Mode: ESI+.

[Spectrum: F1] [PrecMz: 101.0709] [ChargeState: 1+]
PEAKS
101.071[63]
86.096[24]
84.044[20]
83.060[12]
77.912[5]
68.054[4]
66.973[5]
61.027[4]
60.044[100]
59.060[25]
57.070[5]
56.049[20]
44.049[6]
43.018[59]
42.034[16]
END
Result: Composition C4H9N2O+; not identified further. Confidence 1.00. RT = 568 s CE 35.
Peak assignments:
- 42.034 C2H4N+ (loss of C2H5NO)
- 43.018 C2H3O+ (loss of C2H6N2)
- 44.049 C2H6N+ (loss of C2H3NO)
- 56.049 C3H6N+ (loss of CH3NO)
- 59.060 C2H7N2+ (loss of C2H2O)
- 60.044 C2H6NO+ (loss of C2H3N)
- 83.060 C4H7N2+ (loss of H2O)
- 84.044 C4H6NO+ (loss of NH3)
- 101.071 C4H9N2O+ (precursor)

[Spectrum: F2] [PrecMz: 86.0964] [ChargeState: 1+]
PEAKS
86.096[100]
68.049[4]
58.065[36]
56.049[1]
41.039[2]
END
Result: Composition C5H12N+; not identified further. Confidence 1.00. RT = 569 s CE 35.
Peak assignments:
- 41.039 C3H5+ (loss of C2H7N)
- 56.049 C3H6N+ (loss of C2H6)
- 58.065 C3H8N+ (loss of C2H4)
- 86.096 C5H12N+ (precursor)

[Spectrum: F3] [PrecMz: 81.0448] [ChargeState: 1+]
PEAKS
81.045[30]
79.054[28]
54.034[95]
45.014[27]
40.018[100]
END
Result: Composition C4H5N2+; not identified further. Confidence 1.00. RT = 571 s CE 35.
Peak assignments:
- 40.018 C2H2N+ (loss of C2H3N)
- 54.034 C3H4N+ (loss of HCN)
- 81.045 C4H5N2+ (precursor)

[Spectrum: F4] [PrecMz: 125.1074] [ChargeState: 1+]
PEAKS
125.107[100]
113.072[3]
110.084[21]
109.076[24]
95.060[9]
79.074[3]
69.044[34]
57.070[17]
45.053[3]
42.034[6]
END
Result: Composition C7H13N2+; not identified further. Confidence 1.00. RT = 571 s CE 35.
Peak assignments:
- 42.034 C2H4N+ (loss of C5H9N)
- 57.070 C4H9+ (loss of C3H4N2)
- 69.044 C3H5N2+ (loss of C4H8)
- 95.060 C5H7N2+ (loss of C2H6)
- 109.076 C6H9N2+ (loss of CH4)
- 125.107 C7H13N2+ (precursor)

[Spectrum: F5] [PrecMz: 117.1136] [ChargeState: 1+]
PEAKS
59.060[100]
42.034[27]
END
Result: Composition C4H13N4+; not identified further. Confidence 0.98. RT = 571 s CE 35.
Peak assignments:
- 42.034 C2H4N+ (loss of C2H9N3)
- 59.060 C2H7N2+ (loss of C2H6N2)

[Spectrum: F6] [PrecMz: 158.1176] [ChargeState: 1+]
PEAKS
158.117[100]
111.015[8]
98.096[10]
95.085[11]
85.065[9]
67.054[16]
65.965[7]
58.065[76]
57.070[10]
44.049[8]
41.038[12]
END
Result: Composition C8H16NO2+; not identified further. Confidence 0.98. RT = 572 s CE 35.
Peak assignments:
- 41.038 C3H5+
- 44.049 C2H6N+
- 57.070 C4H9+
- 58.065 C3H8N+
- 67.054 C5H7+ (loss of C3H9NO2)
- 85.065 C5H9O+ (loss of C3H7NO)
- 95.085 C7H11+ (loss of CH5NO2)
- 98.096 C6H12N+ (loss of C2H4O2)
- 158.117 C8H16NO2+ (precursor)
Structure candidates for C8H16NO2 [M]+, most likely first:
- C[N+]1(C)CCCC1CC(=O)O (in silico), p=6%
- methyl (2S)-1,1-dimethylpyrrolidin-1-ium-2-carboxylate, COC(=O)C1CCC[N+]1(C)C, p=5%
- something else, p=89%

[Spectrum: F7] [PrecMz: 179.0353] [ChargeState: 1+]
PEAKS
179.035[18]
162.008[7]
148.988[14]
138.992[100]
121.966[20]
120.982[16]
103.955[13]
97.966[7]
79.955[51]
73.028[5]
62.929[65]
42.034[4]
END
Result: Unknown. RT = 572 s CE 35.

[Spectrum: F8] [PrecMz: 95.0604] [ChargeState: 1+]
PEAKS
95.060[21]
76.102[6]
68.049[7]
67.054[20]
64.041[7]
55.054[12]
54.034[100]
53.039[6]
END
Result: Composition C5H7N2+; not identified further. Possibly formed in the source. Confidence 1.00. RT = 572 s CE 35.
Peak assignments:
- 53.039 C4H5+ (loss of CH2N2)
- 54.034 C3H4N+ (loss of C2H3N)
- 55.054 C4H7+ (loss of CN2)
- 68.049 C4H6N+ (loss of HCN)
- 95.060 C5H7N2+ (precursor)

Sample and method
Organism: Homo sapiens
Instrument: Thermo Orbitrap Fusion Lumos Tribrid
Health: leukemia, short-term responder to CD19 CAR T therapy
Treatment: rapamycin (mTOR inhibitor)
Method: HILIC positive mode
Material: CAR-T cells
Sample metadata: outcome: Short term responders
Project: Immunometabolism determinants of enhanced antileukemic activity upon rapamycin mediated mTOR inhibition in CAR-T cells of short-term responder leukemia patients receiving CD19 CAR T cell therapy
